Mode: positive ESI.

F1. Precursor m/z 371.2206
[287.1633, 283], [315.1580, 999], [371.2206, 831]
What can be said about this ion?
Best ion formula, uncertain: C23H31O4+. (p = 0.57). Observed at 20.8 min.
Assigned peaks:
  287.1633: C18H23O3+ (C5H8O lost)
  315.1580: C19H23O4+ (C4H8 lost)
  371.2206: C23H31O4+ (precursor)

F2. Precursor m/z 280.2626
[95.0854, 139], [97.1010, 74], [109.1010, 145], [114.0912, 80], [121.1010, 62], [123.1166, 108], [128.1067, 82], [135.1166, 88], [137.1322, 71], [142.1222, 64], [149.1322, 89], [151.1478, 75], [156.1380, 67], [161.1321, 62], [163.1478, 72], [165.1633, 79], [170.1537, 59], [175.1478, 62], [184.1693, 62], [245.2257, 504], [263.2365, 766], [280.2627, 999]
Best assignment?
Lipid FA 18:2 amide (C18H33NO, [M+H]+); chains and positions are not fixed. (p = 0.90). Observed at 22.4 min.
Assigned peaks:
  95.0854: C7H11+
  97.1010: C7H13+
  109.1010: C8H13+
  114.0912: C6H12NO+
  121.1010: C9H13+
  123.1166: C9H15+
  128.1067: C7H14NO+
  135.1166: C10H15+
  137.1322: C10H17+
  142.1222: C8H16NO+
  149.1322: C11H17+
  151.1478: C11H19+
  156.1380: C9H18NO+
  163.1478: C12H19+
  165.1633: C12H21+
  170.1537: C10H20NO+
  184.1693: C11H22NO+ (C7H12 lost)
  245.2257: C18H29+ (H2O + NH3 lost)
  263.2365: C18H31O+ (NH3 lost)
  280.2627: C18H34NO+ (precursor)

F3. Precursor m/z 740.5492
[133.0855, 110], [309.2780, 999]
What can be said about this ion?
C38H78NO12+; most likely C38H74O12 as [M+NH4]+. No structure assigned. (p = 0.96). Observed at 24.0 min.
Assigned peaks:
  133.0855: C6H13O3+
  309.2780: C20H37O2+
Possible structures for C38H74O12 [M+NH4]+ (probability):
  CCCCCCCCC=CCCCCCCCC(=O)OCCOCCOCCOCCOCCOCCOCCOCCOCCOCCO (in silico), p=0.22
  not listed, p=0.78

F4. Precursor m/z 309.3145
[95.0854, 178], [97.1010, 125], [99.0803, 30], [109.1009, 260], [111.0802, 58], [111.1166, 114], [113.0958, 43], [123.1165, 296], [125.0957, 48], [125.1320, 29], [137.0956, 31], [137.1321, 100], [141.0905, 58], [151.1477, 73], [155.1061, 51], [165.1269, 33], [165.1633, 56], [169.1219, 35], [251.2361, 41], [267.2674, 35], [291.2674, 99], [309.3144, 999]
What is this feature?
Ion formula C21H41O+; adduct and structure open. (p = 1.00). Observed at 29.1 min.
Assigned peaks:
  95.0854: C7H11+
  97.1010: C7H13+
  99.0803: C6H11O+
  109.1009: C8H13+
  111.0802: C7H11O+
  111.1166: C8H15+
  113.0958: C7H13O+
  123.1165: C9H15+
  125.0957: C8H13O+
  125.1320: C9H17+
  137.1321: C10H17+
  151.1477: C11H19+
  165.1633: C12H21+
  251.2361: C17H31O+ (C4H10 lost)
  267.2674: C18H35O+ (C3H6 lost)
  309.3144: C21H41O+ (precursor)

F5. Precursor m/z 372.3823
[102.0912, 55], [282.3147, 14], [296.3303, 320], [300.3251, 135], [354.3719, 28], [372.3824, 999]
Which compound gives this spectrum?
C23H50NO2+; most likely C23H49NO2 as [M+H]+. No structure assigned. (p = 0.72). Observed at 29.7 min.
Assigned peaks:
  102.0912: C5H12NO+
  282.3147: C19H40N+ (C4H10O2 lost)
  296.3303: C20H42N+ (C3H8O2 lost)
  300.3251: C19H42NO+ (C4H8O lost)
  354.3719: C23H48NO+ (H2O lost)
  372.3824: C23H50NO2+ (precursor)

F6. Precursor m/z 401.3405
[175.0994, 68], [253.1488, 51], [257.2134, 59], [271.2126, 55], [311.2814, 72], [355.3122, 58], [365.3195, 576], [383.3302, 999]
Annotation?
C27H45O2+; most likely C27H44O2 as [M+H]+. No structure assigned. (p = 0.97). Observed at 31.0 min.
Assigned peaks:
  365.3195: C27H41+ (2 H2O lost)
  383.3302: C27H43O+ (H2O lost)
Possible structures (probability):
  alfacalcidol, C=C1C(=CC=C2CCCC3(C)C2CCC3C(C)CCCC(C)C)CC(O)CC1O as [M+H]+, p=0.33
  Cholesta-5,7-diene-1,3-diol, CC(C)CCCC(C)C1CCC2C3=CC=C4CC(O)CC(O)C4(C)C3CCC21C as [M+H]+, p=0.11
  cholesta-5,7-dien-3beta,25-diol, CC(CCCC(C)(C)O)C1CCC2C3=CC=C4CC(O)CCC4(C)C3CCC21C as [M+H]+, p=0.08
  cholestan-6-oxo-3,5-diol (LMST01010126), CC(C)CCCC(C)C1CCC2C3CC(=O)C4(O)CC(O)CCC4(C)C3CCC12C as [M+H-H2O]+, p=0.08
  not listed, p=0.40

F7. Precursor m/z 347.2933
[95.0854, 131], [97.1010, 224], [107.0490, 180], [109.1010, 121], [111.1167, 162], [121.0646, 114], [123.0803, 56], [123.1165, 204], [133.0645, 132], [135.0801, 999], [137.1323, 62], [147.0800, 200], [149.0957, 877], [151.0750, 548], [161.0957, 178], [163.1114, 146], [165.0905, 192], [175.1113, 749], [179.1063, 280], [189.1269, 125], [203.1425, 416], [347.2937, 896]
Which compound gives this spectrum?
Ion formula C23H39O2+; adduct and structure open. (p = 0.93). Observed at 34.1 min.
Assigned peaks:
  95.0854: C7H11+
  97.1010: C7H13+
  107.0490: C7H7O+
  109.1010: C8H13+
  111.1167: C8H15+
  121.0646: C8H9O+
  123.0803: C8H11O+
  123.1165: C9H15+
  133.0645: C9H9O+
  135.0801: C9H11O+
  137.1323: C10H17+
  147.0800: C10H11O+
  149.0957: C10H13O+
  151.0750: C9H11O2+
  161.0957: C11H13O+
  163.1114: C11H15O+
  165.0905: C10H13O2+
  175.1113: C12H15O+
  179.1063: C11H15O2+
  189.1269: C13H17O+
  203.1425: C14H19O+
  347.2937: C23H39O2+ (precursor)

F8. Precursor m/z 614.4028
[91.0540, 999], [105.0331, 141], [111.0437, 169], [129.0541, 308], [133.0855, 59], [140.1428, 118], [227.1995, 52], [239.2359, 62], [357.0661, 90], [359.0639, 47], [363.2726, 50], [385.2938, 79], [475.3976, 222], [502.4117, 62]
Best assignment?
Ion formula C36H56NO7+; adduct and structure open. (p = 0.92). Observed at 34.8 min.
Assigned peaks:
  91.0540: C7H7+
  105.0331: C7H5O+
  111.0437: C6H7O2+
  129.0541: C6H9O3+
  227.1995: C14H27O2+
  239.2359: C16H31O+
  363.2726: C19H39O6+
  385.2938: C22H41O5+
  475.3976: C30H53NO3+•

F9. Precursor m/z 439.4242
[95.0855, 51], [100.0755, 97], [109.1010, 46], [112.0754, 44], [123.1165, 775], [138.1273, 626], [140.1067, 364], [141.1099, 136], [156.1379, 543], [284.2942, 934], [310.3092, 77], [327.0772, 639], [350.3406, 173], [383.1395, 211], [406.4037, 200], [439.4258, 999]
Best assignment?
C27H55N2O2+; most likely C27H54N2O2 as [M+H]+. No structure assigned. (p = 0.94). Observed at 35.3 min.
Assigned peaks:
  95.0855: C7H11+
  100.0755: C5H10NO+
  109.1010: C8H13+
  112.0754: C6H10NO+
  123.1165: C9H15+
  138.1273: C9H16N+
  140.1067: C8H14NO+
  156.1379: C9H18NO+
  284.2942: C18H38NO+
  310.3092: C20H40NO+
  350.3406: C23H44NO+ (C4H11NO lost)
  439.4258: C27H55N2O2+ (precursor)
Possible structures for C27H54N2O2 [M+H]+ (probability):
  CCCCCCCCCCCCCCCCCC(=O)NC1CC(C)(C)N(O)C(C)(C)C1, p=0.61
  not listed, p=0.39

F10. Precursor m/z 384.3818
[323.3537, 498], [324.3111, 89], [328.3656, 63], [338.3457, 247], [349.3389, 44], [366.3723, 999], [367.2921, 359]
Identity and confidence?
Ion formula C24H50NO2+; adduct and structure open. (p = 0.98). Observed at 38.3 min.
Assigned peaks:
  366.3723: C24H48NO+ (H2O lost)

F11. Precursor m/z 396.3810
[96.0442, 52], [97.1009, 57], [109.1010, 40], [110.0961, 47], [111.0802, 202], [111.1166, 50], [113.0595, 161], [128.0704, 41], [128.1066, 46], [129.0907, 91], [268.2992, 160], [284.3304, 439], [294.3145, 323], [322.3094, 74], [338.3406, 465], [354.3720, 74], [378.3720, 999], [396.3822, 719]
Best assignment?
Best formula C25H49NO2 as [M+H]+; not identified further. Observed at 41.6 min.
Assigned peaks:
  96.0442: C5H6NO+
  97.1009: C7H13+
  109.1010: C8H13+
  110.0961: C7H12N+
  111.0802: C7H11O+
  111.1166: C8H15+
  113.0595: C6H9O2+
  128.0704: C6H10NO2+
  128.1066: C7H14NO+
  129.0907: C7H13O2+
  268.2992: C18H38N+
  284.3304: C19H42N+
  294.3145: C20H40N+
  322.3094: C21H40NO+ (C4H10O lost)
  338.3406: C22H44NO+ (C3H6O lost)
  354.3720: C23H48NO+ (C2H2O lost)
  378.3720: C25H48NO+ (H2O lost)
  396.3822: C25H50NO2+ (precursor)

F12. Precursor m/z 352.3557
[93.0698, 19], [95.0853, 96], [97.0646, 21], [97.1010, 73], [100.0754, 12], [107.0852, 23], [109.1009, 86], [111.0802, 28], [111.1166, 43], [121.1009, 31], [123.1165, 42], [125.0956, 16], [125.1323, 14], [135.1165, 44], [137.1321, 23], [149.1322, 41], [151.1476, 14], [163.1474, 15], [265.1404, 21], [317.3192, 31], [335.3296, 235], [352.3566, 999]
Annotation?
Ion formula C23H46NO+; adduct and structure open. (p = 0.93). Observed at 42.6 min.
Assigned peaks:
  93.0698: C7H9+
  95.0853: C7H11+
  97.0646: C6H9O+
  97.1010: C7H13+
  100.0754: C5H10NO+
  107.0852: C8H11+
  109.1009: C8H13+
  111.0802: C7H11O+
  111.1166: C8H15+
  121.1009: C9H13+
  123.1165: C9H15+
  125.0956: C8H13O+
  125.1323: C9H17+
  135.1165: C10H15+
  137.1321: C10H17+
  149.1322: C11H17+
  151.1476: C11H19+
  163.1474: C12H19+
  317.3192: C23H41+ (H2O + NH3 lost)
  335.3296: C23H43O+ (NH3 lost)
  352.3566: C23H46NO+ (precursor)

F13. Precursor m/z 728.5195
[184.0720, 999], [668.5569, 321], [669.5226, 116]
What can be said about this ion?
Lipid: PC 32:3 (C40H74NO8P, [M+H]+). Observed at 47.7 min.
Assigned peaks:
  184.0720: C5H15NO4P+
  669.5226: C39H74O6P+ (CHNO2 lost)

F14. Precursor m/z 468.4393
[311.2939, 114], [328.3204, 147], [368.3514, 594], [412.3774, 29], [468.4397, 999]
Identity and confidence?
C29H58NO3+; most likely C29H57NO3 as [M+H]+. No structure assigned. (p = 0.92). Observed at 50.8 min.
Assigned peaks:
  311.2939: C20H39O2+
  328.3204: C20H42NO2+
  368.3514: C23H46NO2+
  412.3774: C25H50NO3+ (C4H8 lost)
  468.4397: C29H58NO3+ (precursor)
Possible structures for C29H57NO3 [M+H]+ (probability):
  CCCCCCCCCCCCCCCCCC(=O)OCCN1C(C)(C)CC(O)CC1(C)C, p=0.51
  not listed, p=0.49

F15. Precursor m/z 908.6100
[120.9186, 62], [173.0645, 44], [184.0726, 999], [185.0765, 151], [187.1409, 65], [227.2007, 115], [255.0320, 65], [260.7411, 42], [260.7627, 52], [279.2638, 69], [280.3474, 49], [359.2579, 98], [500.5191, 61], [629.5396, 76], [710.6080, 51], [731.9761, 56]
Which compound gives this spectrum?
Level 3: PC 46:11 | C54H86NO8P | [M+H]+. Observed at 51.5 min.
Assigned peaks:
  184.0726: C5H15NO4P+
  227.2007: C14H27O2+
  359.2579: C23H35O3+
  500.5191: C35H66N+
  710.6080: C46H80NO4+

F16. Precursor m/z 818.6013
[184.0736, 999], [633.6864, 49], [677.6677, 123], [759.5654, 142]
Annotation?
[M+H]+ of PC O-40:7, C48H84NO7P (rule-based lipid annotation). Observed at 54.8 min.
Assigned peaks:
  184.0736: C5H15NO4P+
  759.5654: C46H80O6P+ (C2H5NO lost)

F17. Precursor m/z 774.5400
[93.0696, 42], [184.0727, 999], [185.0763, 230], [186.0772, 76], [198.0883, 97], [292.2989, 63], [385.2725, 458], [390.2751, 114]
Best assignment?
Ion formula C45H77NO7P+; adduct and structure open. Class: Glycerophospholipids. (p = 0.99). Observed at 55.3 min.
Assigned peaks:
  93.0696: C7H9+
  184.0727: C5H15NO4P+
  198.0883: C6H17NO4P+
  292.2989: C20H38N+
  390.2751: C20H41NO4P+

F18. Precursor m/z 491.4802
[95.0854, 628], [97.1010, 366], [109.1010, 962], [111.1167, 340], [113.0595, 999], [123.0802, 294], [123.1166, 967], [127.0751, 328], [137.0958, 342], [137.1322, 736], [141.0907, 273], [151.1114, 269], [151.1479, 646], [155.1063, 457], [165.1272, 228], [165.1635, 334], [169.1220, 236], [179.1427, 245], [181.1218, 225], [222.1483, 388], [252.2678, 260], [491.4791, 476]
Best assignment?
Best ion formula, uncertain: C33H63O2+. (p = 0.79). Observed at 57.3 min.
Assigned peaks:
  95.0854: C7H11+
  97.1010: C7H13+
  109.1010: C8H13+
  111.1167: C8H15+
  113.0595: C6H9O2+
  123.0802: C8H11O+
  123.1166: C9H15+
  127.0751: C7H11O2+
  137.0958: C9H13O+
  137.1322: C10H17+
  141.0907: C8H13O2+
  151.1114: C10H15O+
  151.1479: C11H19+
  155.1063: C9H15O2+
  165.1272: C11H17O+
  165.1635: C12H21+
  169.1220: C10H17O2+
  179.1427: C12H19O+
  181.1218: C11H17O2+
  491.4791: C33H63O2+ (precursor)

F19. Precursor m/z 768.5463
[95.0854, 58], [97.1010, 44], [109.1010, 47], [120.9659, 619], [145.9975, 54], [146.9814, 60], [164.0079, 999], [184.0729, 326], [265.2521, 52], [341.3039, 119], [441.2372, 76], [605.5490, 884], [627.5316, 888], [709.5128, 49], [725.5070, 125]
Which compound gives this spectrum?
Ion formula C41H80NNaO8P+; adduct and structure open. Class: Glycerophospholipids. (p = 0.97). Observed at 58.8 min.
Assigned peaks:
  95.0854: C7H11+
  97.1010: C7H13+
  109.1010: C8H13+
  145.9975: C2H6NNaO3P+
  146.9814: C2H5NaO4P+
  164.0079: C2H8NNaO4P+
  265.2521: C18H33O+
  341.3039: C21H41O3+
  441.2372: C21H39NaO6P+
  627.5316: C39H72NaO4+
  725.5070: C39H75NaO8P+ (C2H5N lost)

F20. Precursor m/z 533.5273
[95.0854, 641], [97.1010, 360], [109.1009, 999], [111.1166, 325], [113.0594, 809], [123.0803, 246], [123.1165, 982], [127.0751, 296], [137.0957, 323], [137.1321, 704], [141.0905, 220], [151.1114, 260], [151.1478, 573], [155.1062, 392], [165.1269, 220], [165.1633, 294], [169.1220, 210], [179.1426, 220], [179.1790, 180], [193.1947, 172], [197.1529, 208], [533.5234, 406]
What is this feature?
C36H69O2+; most likely C36H68O2 as [M+H]+. No structure assigned. (p = 0.89). Observed at 61.0 min.
Assigned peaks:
  95.0854: C7H11+
  97.1010: C7H13+
  109.1009: C8H13+
  111.1166: C8H15+
  113.0594: C6H9O2+
  123.0803: C8H11O+
  123.1165: C9H15+
  127.0751: C7H11O2+
  137.0957: C9H13O+
  137.1321: C10H17+
  141.0905: C8H13O2+
  151.1114: C10H15O+
  151.1478: C11H19+
  155.1062: C9H15O2+
  165.1269: C11H17O+
  165.1633: C12H21+
  169.1220: C10H17O2+
  179.1426: C12H19O+
  179.1790: C13H23+
  193.1947: C14H25+
  197.1529: C12H21O2+
  533.5234: C36H69O2+ (precursor)

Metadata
Species: Homo sapiens
Acquired on: LTQ Orbitrap Velos
Time: 36 h
Treatment: mock infection (control)
Material: primary lung fibroblasts
Method: lipidomics LC-MS/MS, HSST3 column, positive mode
Data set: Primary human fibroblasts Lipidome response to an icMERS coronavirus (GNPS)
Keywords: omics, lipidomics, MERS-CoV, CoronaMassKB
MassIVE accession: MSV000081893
